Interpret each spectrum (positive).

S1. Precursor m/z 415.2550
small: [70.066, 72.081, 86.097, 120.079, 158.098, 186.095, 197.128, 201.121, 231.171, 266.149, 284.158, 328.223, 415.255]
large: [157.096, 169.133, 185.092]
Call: Fragment formulas: 197.128 C10H17N2O2+, 185.092 C8H13N2O3+, 169.133 C9H17N2O+, 157.096 C7H13N2O2+. Likely formula C19H34N4O6 ([M+H]+, ion C19H35N4O6+). Likely class: Polypeptides. Observed at 198 s.
Chance of each structure for C19H34N4O6 [M+H]+: CC(C)CC(NC(=O)C(NC(=O)C1CCCN1C(=O)C(N)CO)C(C)C)C(=O)O (in silico), p=9% | CCC(C)C(NC(=O)C(NC(=O)C1CCCN1C(=O)C(N)CO)C(C)C)C(=O)O (in silico), p=4% | none of these, p=87%

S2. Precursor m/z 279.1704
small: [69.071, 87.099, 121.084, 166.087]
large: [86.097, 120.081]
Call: Diagnostic: 120.081 phenylalanine immonium, 86.097 leucine/isoleucine immonium. C15H22N2O3, seen as [M+H]+. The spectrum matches H-Leu-Phe-OH, CC(C)CC(N)C(=O)NC(Cc1ccccc1)C(=O)O (MSI level 2). Isomers are not excluded. Observed at 201 s.

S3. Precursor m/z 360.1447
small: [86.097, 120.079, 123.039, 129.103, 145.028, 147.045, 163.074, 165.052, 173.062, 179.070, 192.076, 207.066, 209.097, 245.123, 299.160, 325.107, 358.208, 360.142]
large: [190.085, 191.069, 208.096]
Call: Likely formula C19H21NO6 ([M+H]+, ion C19H22NO6+). Likely class: Flavonoids. Observed at 202 s.
Chance of each structure for C19H21NO6 [M+H]+: Oc1ccc(C2Oc3cc(O)c(C4CCCN4)c(O)c3CC2O)cc1O (in silico), p=12% | Oc1ccc(C2Oc3c(c(O)cc(O)c3C3CCCN3)CC2O)cc1O (in silico), p=3% | none of these, p=85%

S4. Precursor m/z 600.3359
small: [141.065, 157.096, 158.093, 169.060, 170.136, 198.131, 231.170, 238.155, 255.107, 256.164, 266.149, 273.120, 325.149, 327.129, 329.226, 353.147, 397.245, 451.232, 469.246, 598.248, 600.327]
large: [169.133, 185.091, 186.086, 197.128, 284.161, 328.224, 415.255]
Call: Likely formula C26H45N7O9 ([M+H]+, ion C26H46N7O9+). Observed at 206 s.

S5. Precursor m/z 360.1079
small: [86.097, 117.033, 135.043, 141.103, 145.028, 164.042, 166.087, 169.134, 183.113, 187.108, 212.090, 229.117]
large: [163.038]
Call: Assigned ions: 166.087 C9H12NO2+, 163.038 C9H7O3+, 145.028 C9H5O2+, 135.043 C8H7O2+. Composition C18H18NO7+; not identified further. Likely class: Carboxylic acids and derivatives. Observed at 209 s.

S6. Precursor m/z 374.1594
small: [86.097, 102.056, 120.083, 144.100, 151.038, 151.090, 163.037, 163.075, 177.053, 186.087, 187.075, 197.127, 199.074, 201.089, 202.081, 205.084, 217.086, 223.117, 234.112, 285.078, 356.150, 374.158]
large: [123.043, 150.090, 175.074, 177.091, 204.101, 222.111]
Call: Fragment formulas: 222.111 C12H16NO3+, 204.101 C12H14NO2+, 150.090 C9H12NO+, 123.043 C7H7O2+. Likely formula C20H23NO6 ([M+H]+, ion C20H24NO6+). Observed at 219 s.
Chance of each structure for C20H23NO6 [M+H]+: Oc1ccc(C2Oc3cc(O)c(C4CCCCN4)c(O)c3CC2O)cc1O (in silico), p=8% | Oc1ccc(C2Oc3c(c(O)cc(O)c3C3CCCCN3)CC2O)cc1O (in silico), p=4% | none of these, p=88%

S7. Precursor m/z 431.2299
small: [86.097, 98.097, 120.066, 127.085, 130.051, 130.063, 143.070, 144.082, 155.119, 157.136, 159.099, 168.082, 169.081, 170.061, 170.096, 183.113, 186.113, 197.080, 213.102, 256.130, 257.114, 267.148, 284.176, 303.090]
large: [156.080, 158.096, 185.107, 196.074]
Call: Likely formula C22H30N4O5 ([M+H]+, ion C22H31N4O5+). Observed at 221 s.
Chance of each structure for C22H30N4O5 [M+H]+: CC1NC(C(=O)NC(C(=O)NC(C(=O)O)C(C)O)C(C)C)Cc2c1[nH]c1ccccc21 (in silico), p=22% | none of these, p=78%

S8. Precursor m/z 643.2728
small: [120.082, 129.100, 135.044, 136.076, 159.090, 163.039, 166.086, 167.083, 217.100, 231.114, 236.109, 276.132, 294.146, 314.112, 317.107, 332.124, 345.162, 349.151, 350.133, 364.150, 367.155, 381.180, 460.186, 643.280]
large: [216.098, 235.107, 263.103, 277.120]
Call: Assigned ions: 332.124 C16H18N3O5+, 277.120 C15H13N6+, 235.107 C12H15N2O3+, 216.098 C8H14N3O4+. Likely formula C30H38N6O10 ([M+H]+, ion C30H39N6O10+). Observed at 228 s.
Chance of each structure for C30H38N6O10 [M+H]+: NC(=O)CCC(NC(=O)C(CO)NC(=O)C(Cc1ccccc1)NC(=O)C(N)CC(=O)O)C(=O)NC(Cc1ccccc1)C(=O)O (in silico), p=14% | none of these, p=86%

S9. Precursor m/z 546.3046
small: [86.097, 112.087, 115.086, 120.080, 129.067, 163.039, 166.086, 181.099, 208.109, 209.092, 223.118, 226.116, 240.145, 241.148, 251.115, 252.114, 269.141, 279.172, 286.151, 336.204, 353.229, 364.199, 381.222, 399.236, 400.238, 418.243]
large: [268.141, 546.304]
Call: Main product ions: 286.151 C11H20N5O4+, 209.092 C10H13N2O3+, 86.097 C5H12N+. Likely formula C26H39N7O6 ([M+H]+, ion C26H40N7O6+). Observed at 231 s.
Chance of each structure for C26H39N7O6 [M+H]+: CC(C)CC(NC(=O)C(CCCNC(=N)N)NC(=O)C1CCC(=O)N1)C(=O)NC(Cc1ccccc1)C(=O)O (in silico), p=9% | CCC(C)C(NC(=O)C(CCCNC(=N)N)NC(=O)C1CCC(=O)N1)C(=O)NC(Cc1ccccc1)C(=O)O (in silico), p=8% | none of these, p=83%

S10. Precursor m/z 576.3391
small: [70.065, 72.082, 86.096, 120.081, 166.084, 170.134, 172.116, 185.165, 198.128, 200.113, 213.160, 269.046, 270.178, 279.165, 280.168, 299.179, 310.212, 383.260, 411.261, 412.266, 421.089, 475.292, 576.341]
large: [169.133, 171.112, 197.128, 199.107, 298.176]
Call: Likely formula C29H45N5O7 ([M+H]+, ion C29H46N5O7+). Observed at 252 s.
Chance of each structure for C29H45N5O7 [M+H]+: CCC(C)C(NC(=O)C(NC(=O)C1CCCN1C(=O)C(N)C(C)O)C(C)C)C(=O)NC(Cc1ccccc1)C(=O)O (in silico), p=10% | CC(C)CC(NC(=O)C(NC(=O)C1CCCN1C(=O)C(N)C(C)O)C(C)C)C(=O)NC(Cc1ccccc1)C(=O)O (in silico), p=6% | none of these, p=84%

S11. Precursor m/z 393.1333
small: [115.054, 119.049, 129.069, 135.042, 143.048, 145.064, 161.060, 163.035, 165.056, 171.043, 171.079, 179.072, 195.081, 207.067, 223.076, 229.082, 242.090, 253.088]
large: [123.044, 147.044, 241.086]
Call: Fragment formulas: 241.086 C15H13O3+, 147.044 C9H7O2+, 145.064 C10H9O+, 123.044 C7H7O2+. Likely formula C23H20O6 ([M+H]+, ion C23H21O6+). Observed at 301 s.
Chance of each structure for C23H20O6 [M+H]+: Oc1ccc(C2Oc3c(C=Cc4ccccc4)c(O)cc(O)c3CC2O)cc1O (in silico), p=17% | none of these, p=83%

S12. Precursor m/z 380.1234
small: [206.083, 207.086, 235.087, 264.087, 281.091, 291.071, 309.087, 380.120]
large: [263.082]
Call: Likely formula C20H17N3O5 ([M+H]+, ion C20H18N3O5+). Observed at 307 s.
Chance of each structure for C20H17N3O5 [M+H]+: CC(NC(=O)c1cc2c([nH]c3ccccc32)c(-c2ccc(CO)o2)n1)C(=O)O (in silico), p=20% | none of these, p=80%

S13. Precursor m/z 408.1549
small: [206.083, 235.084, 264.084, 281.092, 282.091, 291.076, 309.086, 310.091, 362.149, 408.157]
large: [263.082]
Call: Peaks explained: 309.086 C17H13N2O4+, 291.076 C17H11N2O3+, 281.092 C16H13N2O3+, 263.082 C16H11N2O2+. Likely formula C22H21N3O5 ([M+H]+, ion C22H22N3O5+). Observed at 338 s.
Chance of each structure for C22H21N3O5 [M+H]+: CC(C)C(NC(=O)c1cc2c([nH]c3ccccc32)c(-c2ccc(CO)o2)n1)C(=O)O (in silico), p=23% | none of these, p=77%

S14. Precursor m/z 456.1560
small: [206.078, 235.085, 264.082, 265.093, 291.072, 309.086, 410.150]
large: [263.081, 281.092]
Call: Fragments: 309.086 C17H13N2O4+, 281.092 C16H13N2O3+, 263.081 C16H11N2O2+, 206.078 C6H12N3O5+. Likely formula C26H21N3O5 ([M+H]+, ion C26H22N3O5+). Observed at 353 s.
Chance of each structure for C26H21N3O5 [M+H]+: O=C(NC(Cc1ccccc1)C(=O)O)c1cc2c([nH]c3ccccc32)c(-c2ccc(CO)o2)n1 (in silico), p=21% | none of these, p=79%

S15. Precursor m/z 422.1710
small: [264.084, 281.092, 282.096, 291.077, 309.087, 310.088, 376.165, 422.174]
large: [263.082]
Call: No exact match. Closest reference: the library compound, CC(C)CC(NC(=O)c1cc(-c2ccccn2)nc2ccccc12)C(=O)O ([M+H]+ 364.1656), shifted by +58.0055 (+C2H2O2). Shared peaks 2, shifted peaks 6. Likely C23H23N3O5, observed as [M+H]+. Treat the relationship as a lead only. Observed at 356 s.

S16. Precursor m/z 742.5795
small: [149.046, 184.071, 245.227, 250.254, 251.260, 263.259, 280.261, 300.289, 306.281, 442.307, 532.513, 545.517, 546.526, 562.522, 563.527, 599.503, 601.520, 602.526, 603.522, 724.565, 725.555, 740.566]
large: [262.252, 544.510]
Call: Likely formula C42H79NO9 ([M+H]+, ion C42H80NO9+). Observed at 629 s.

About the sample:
Source given for the study: food metagenome
Acquired on: maXis
Sample: setting: solid material, frozen; food category: food_source_plant; extract: ethanol-water (19:1); material: Chocolate_sweet_or_dark; method: C18 reverse phase UHPLC, ESI positive, Bruker maXis impact HD
Study: GFOP - Food - Beverage - Data set 1
Keywords: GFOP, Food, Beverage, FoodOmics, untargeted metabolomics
